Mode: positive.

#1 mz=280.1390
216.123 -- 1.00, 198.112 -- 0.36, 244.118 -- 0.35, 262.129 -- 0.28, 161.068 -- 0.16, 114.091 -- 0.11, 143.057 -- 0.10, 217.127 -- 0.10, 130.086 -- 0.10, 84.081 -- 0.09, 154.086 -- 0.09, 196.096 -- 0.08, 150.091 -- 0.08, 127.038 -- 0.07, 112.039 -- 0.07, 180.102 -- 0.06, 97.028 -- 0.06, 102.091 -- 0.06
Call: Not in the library, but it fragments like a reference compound (CC(C)(C)C(N)C(=O)OCC(=O)C(O)C(O)C(O)CO) offset by -14.0157 = -CH2. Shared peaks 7, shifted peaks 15. That gives C11H21NO7 ([M+H]+). The link is tentative. Retention 0.3 min.
Fragment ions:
- 262.129: C11H20NO6+ (loss of H2O)
- 244.118: C11H18NO5+ (loss of 2 H2O)
- 216.123: C10H18NO4+ (loss of CH2O2 + H2O)
- 198.112: C10H16NO3+ (loss of CH6O4)
- 196.096: C10H14NO3+ (loss of CH8O4)
- 154.086: C8H12NO2+ (loss of C3H10O5)
- 150.091: C9H12NO+ (loss of C2H10O6)
- 130.086: C6H12NO2+ (loss of C5H10O5)
- 114.091: C6H12NO+ (loss of C5H10O6)
- 102.091: C5H12NO+ (loss of C6H10O6)
- 97.028: C5H5O2+ (loss of C6H17NO5)
- 84.081: C5H10N+ (loss of C6H12O7)

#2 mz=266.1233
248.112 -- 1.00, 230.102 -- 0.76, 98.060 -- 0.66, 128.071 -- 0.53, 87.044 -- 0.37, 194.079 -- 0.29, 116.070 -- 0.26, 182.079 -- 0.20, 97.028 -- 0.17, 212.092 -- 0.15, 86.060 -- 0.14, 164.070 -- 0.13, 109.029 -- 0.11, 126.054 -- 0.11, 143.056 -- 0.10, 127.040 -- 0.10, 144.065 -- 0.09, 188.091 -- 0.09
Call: Ion C10H20NO7+, likely [M+H]+ of C10H19NO7; structure open. Class: Carboxylic acids and derivatives. Estimated probability 0.96. Retention 0.3 min.
Possible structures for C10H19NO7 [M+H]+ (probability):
- 1-[(3-carboxypropyl)amino]-1-deoxy-fructofuranose, O=C(O)CCCNCC1(O)OC(CO)C(O)C1O (0.30)
- O=C(O)CCCNCC1(O)OCC(O)C(O)C1O (0.09)
- O=C(O)CCCNC1C(O)OC(CO)C(O)C1O (0.06)
- O=C(O)CCCNCC(=O)C(O)C(O)C(O)CO (0.04)
- O=C(O)CCCNCC1OC(O)(CO)C(O)C1O (0.03)
- none of these (0.48)
Fragment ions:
- 248.112: C10H18NO6+ (loss of H2O)
- 230.102: C10H16NO5+ (loss of 2 H2O)
- 212.092: C10H14NO4+ (loss of 3 H2O)
- 188.091: C8H14NO4+ (loss of C2H6O3)
- 164.070: C9H10NO2+ (loss of CH10O5)
- 144.065: C6H10NO3+ (loss of C4H10O4)
- 128.071: C6H10NO2+ (loss of C4H10O5)
- 126.054: C6H8NO2+ (loss of C4H12O5)
- 116.070: C5H10NO2+ (loss of C5H10O5)
- 98.060: C5H8NO+ (loss of C5H12O6)
- 97.028: C5H5O2+ (loss of C5H15NO5)
- 87.044: C4H7O2+ (loss of C6H13NO5)
- 86.060: C4H8NO+ (loss of C6H12O6)

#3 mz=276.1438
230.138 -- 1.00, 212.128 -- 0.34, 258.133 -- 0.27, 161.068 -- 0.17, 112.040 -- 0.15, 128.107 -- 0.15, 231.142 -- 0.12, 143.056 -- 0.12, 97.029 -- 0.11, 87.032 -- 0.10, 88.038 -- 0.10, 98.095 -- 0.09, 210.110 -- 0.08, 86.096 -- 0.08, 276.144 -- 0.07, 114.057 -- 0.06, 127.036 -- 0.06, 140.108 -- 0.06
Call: The ion is C12H22NO6+. Class: Carboxylic acids and derivatives. Estimated probability 1.00. Retention 0.4 min.
Possible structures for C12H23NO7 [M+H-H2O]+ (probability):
- CC(C)CC(NCC(=O)C(O)C(O)C(O)CO)C(=O)O (0.18)
- CC(C)CC(NC(C=O)C(O)C(O)C(O)CO)C(=O)O (0.16)
- none of these (0.66)
Fragment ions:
- 276.144: C12H22NO6+ (precursor)
- 258.133: C12H20NO5+ (loss of H2O)
- 230.138: C11H20NO4+ (loss of CH2O2)
- 212.128: C11H18NO3+ (loss of CH2O2 + H2O)
- 140.108: C8H14NO+ (loss of C4H8O5)
- 128.107: C7H14NO+ (loss of C5H8O5)
- 112.040: C5H6NO2+ (loss of C7H16O4)
- 98.095: C6H12N+ (loss of C6H10O6)
- 97.029: C5H5O2+ (loss of C7H17NO4)
- 86.096: C5H12N+ (loss of C7H10O6)

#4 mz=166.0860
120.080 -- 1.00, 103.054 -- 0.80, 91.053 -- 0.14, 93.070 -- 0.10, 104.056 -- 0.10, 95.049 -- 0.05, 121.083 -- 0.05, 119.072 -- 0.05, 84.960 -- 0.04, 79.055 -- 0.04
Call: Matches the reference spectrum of Phenylalanine. Formula C9H11NO2, ion [M+H]+, structure NC(Cc1ccccc1)C(=O)O. A positional isomer or stereoisomer could give the same spectrum. Compound class: Carboxylic acids and derivatives. Retention 0.5 min.
Fragment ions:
- 120.080: C8H10N+ phenylalanine immonium
- 103.054: C8H7+ (loss of CH5NO2)
- 93.070: C7H9+ (loss of C2H3NO2)

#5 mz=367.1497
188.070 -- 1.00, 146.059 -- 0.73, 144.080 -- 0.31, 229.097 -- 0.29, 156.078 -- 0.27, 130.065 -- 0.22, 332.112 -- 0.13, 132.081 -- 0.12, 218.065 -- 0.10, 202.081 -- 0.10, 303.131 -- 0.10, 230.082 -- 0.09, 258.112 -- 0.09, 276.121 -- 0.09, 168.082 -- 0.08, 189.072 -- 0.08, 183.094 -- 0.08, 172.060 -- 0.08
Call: Formula C17H22N2O7, ion [M+H]+. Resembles 1-beta-D-Glucopyranosyl-L-tryptophan (NC(Cc1cn(C2OC(CO)C(O)C(O)C2O)c2ccccc12)C(=O)O) but not peak for peak; possibly an isomer. (Nucleosides, nucleotides, and analogues > Nucleoside and nucleotide analogues). Retention 0.8 min.
Fragment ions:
- 332.112: C17H18NO6+ (loss of H2O + NH3)
- 276.121: C15H18NO4+ (loss of C2H5NO3)
- 258.112: C15H16NO3+ (loss of C2H7NO4)
- 229.097: C13H13N2O2+ (loss of C4H10O5)
- 218.065: C8H12NO6+ (loss of C9H11NO)
- 188.070: C11H10NO2+ (loss of C6H13NO5)
- 172.060: C7H10NO4+ (loss of C10H13NO3)
- 146.059: C9H8NO+
- 144.080: C10H10N+
- 132.081: C9H10N+
- 130.065: C9H8N+

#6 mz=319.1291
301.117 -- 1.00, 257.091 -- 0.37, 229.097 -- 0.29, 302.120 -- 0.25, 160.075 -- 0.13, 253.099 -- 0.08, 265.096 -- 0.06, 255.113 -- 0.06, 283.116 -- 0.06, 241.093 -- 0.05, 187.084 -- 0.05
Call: Ion C16H19N2O5+, likely [M+H]+ of C16H18N2O5; structure open. Estimated probability 0.83. Retention 1.2 min.
Fragment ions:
- 301.117: C16H17N2O4+ (loss of H2O)
- 265.096: C16H13N2O2+ (loss of 3 H2O)
- 257.091: C14H13N2O3+ (loss of C2H6O2)
- 229.097: C13H13N2O2+ (loss of C3H6O3)
- 160.075: C10H10NO+ (loss of C6H9NO4)

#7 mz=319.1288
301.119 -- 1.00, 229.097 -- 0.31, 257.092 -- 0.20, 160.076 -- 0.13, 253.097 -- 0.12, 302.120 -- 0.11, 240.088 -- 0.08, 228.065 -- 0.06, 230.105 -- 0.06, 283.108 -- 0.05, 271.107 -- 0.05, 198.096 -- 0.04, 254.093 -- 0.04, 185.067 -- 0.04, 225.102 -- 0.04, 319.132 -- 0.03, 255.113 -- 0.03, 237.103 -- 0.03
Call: Ion C16H19N2O5+, likely [M+H]+ of C16H18N2O5; structure open. Estimated probability 0.84. Retention 1.3 min.
Fragment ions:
- 319.132: C16H19N2O5+ (precursor)
- 301.119: C16H17N2O4+ (loss of H2O)
- 283.108: C16H15N2O3+ (loss of 2 H2O)
- 271.107: C15H15N2O3+ (loss of CH4O2)
- 257.092: C14H13N2O3+ (loss of C2H6O2)
- 253.097: C15H13N2O2+ (loss of CH6O3)
- 229.097: C13H13N2O2+ (loss of C3H6O3)
- 228.065: C13H10NO3+ (loss of C3H9NO2)
- 160.076: C10H10NO+ (loss of C6H9NO4)

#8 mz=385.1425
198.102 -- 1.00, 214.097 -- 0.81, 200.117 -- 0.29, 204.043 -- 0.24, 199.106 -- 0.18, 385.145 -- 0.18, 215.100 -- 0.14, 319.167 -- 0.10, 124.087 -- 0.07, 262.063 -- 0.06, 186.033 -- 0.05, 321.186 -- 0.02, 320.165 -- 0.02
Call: Ion C18H21N6O2S+, likely [M+H]+ of C18H20N6O2S; structure open. Class: Benzene and substituted derivatives. Estimated probability 0.97. Retention 4.9 min.
Possible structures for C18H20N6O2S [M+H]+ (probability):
- Cc1cc(C)nc(Nc2ccc(S(=O)(=O)Nc3nc(C)cc(C)n3)cc2)n1 (in silico) (0.23)
- none of these (0.77)
Fragment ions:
- 385.145: C18H21N6O2S+ (precursor)
- 319.167: C18H19N6+ (loss of H2O2S)
- 262.063: C12H12N3O2S+ (loss of C6H9N3)
- 214.097: C12H12N3O+ (loss of C6H9N3OS)
- 200.117: C12H14N3+ (loss of C6H7N3O2S)
- 198.102: C12H12N3+ (loss of C6H9N3O2S)
- 124.087: C6H10N3+

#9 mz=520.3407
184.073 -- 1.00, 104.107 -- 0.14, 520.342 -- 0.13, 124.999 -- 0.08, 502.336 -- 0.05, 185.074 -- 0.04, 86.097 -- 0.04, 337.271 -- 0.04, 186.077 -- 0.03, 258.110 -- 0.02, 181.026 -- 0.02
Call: Lipid: LPC 18:2 (C26H50NO7P, [M+H]+). Retention 6.8 min.
Fragment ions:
- 520.342: C26H51NO7P+ (precursor)
- 184.073: C5H15NO4P+
- 124.999: C2H6O4P+
- 104.107: C5H14NO+

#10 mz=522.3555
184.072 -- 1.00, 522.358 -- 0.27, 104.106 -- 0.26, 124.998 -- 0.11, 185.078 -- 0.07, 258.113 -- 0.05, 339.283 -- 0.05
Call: Lipid: LPC 18:1 (C26H52NO7P, [M+H]+). The chain is known only by its carbons and double bonds. Retention 7.2 min.
Fragment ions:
- 522.358: C26H53NO7P+ (precursor)
- 184.072: C5H15NO4P+

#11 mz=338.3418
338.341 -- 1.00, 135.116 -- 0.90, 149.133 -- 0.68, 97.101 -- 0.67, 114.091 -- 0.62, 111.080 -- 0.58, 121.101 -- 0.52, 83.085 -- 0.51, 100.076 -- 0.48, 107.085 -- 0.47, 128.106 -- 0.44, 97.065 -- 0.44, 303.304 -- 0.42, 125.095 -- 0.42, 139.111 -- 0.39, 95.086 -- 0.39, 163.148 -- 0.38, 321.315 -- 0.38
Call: [M+H]+ of FA 22:1 amide, C22H43NO; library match, given at the level the spectrum supports. Double-bond position and branching are not determined. Compound class: fatty acid amide. Retention 9.7 min.
Fragment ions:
- 338.341: C22H44NO+ (precursor)
- 321.315: C22H41O+ (loss of NH3)
- 303.304: C22H39+ (loss of H2O + NH3)
- 163.148: C12H19+ (loss of C10H25NO)
- 149.133: C11H17+ (loss of C11H27NO)
- 139.111: C9H15O+ (loss of C13H29N)
- 135.116: C10H15+
- 128.106: C7H14NO+
- 125.095: C8H13O+
- 121.101: C9H13+
- 114.091: C6H12NO+
- 111.080: C7H11O+
- 107.085: C8H11+
- 100.076: C5H10NO+
- 97.101: C7H13+
- 97.065: C6H9O+
- 95.086: C7H11+
- 83.085: C6H11+

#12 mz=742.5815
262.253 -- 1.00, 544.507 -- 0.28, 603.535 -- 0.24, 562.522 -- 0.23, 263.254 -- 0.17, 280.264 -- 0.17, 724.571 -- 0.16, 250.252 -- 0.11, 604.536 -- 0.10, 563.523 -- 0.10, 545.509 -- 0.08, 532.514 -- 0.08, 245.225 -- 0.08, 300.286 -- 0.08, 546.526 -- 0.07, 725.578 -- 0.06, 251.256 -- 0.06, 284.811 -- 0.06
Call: Ion C42H80NO9+, likely [M+H]+ of C42H79NO9; structure open. Class: Sphingolipids. Estimated probability 0.98. Retention 10.4 min.
Fragment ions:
- 724.571: C42H78NO8+ (loss of H2O)
- 603.535: C39H71O4+ (loss of C3H9NO5)
- 544.507: C36H66NO2+ (loss of C6H14O7)
- 262.253: C18H32N+
- 250.252: C17H32N+
- 245.225: C18H29+

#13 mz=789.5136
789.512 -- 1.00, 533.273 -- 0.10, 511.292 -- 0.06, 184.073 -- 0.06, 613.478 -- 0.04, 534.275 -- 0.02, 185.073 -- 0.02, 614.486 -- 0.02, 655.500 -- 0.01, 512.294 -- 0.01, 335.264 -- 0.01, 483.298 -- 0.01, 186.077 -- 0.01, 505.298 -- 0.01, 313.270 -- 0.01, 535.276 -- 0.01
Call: No annotation. Retention 10.6 min.

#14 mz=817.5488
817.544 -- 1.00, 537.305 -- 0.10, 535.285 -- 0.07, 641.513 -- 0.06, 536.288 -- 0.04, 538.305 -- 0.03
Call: Unknown. Retention 11.0 min.

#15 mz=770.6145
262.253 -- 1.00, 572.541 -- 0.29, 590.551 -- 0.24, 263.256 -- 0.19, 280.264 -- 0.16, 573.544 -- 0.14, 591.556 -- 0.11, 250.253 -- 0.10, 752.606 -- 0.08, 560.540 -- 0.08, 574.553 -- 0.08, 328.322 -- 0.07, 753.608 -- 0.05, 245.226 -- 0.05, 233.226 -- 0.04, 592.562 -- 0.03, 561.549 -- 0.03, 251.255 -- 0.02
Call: [M+H]+ of HexCer 38:2;O3, C44H83NO9. Estimated probability 0.99. Retention 11.0 min.
Fragment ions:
- 590.551: C38H72NO3+ (loss of C6H12O6)
- 574.553: C38H72NO2+ (loss of C6H12O7)
- 572.541: C38H70NO2+ (loss of C6H14O7)
- 560.540: C37H70NO2+
- 280.264: C18H34NO+
- 262.253: C18H32N+
- 250.253: C17H32N+
- 245.226: C18H29+
- 233.226: C17H29+

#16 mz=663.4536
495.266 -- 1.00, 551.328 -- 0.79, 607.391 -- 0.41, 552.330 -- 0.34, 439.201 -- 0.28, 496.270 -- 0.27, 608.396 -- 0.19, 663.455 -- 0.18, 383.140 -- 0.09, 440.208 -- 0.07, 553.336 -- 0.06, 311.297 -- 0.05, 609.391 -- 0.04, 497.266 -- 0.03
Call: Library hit: Tris(2,4-di-tert-butylphenyl)phosphate; C42H63O4P; [M+H]+; CC(C)(C)c1ccc(OP(=O)(Oc2ccc(C(C)(C)C)cc2C(C)(C)C)Oc2ccc(C(C)(C)C)cc2C(C)(C)C)c(C(C)(C)C)c1. Compound class: Organic acids and derivatives > Organic phosphoric acids and derivatives. Retention 11.8 min.
Fragment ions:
- 663.455: C42H64O4P+ (precursor)
- 607.391: C38H56O4P+ (loss of C4H8)
- 551.328: C34H48O4P+ (loss of C8H16)
- 495.266: C30H40O4P+ (loss of C12H24)
- 439.201: C26H32O4P+
- 383.140: C22H24O4P+

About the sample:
Source given for the study: food metagenome
Mass spectrometer: maXis
Extract: ethanol
Material: food and beverage
Method: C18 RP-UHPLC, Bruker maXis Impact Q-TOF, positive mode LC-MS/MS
Title: Global Foodomics dataset 3500
Keywords: food
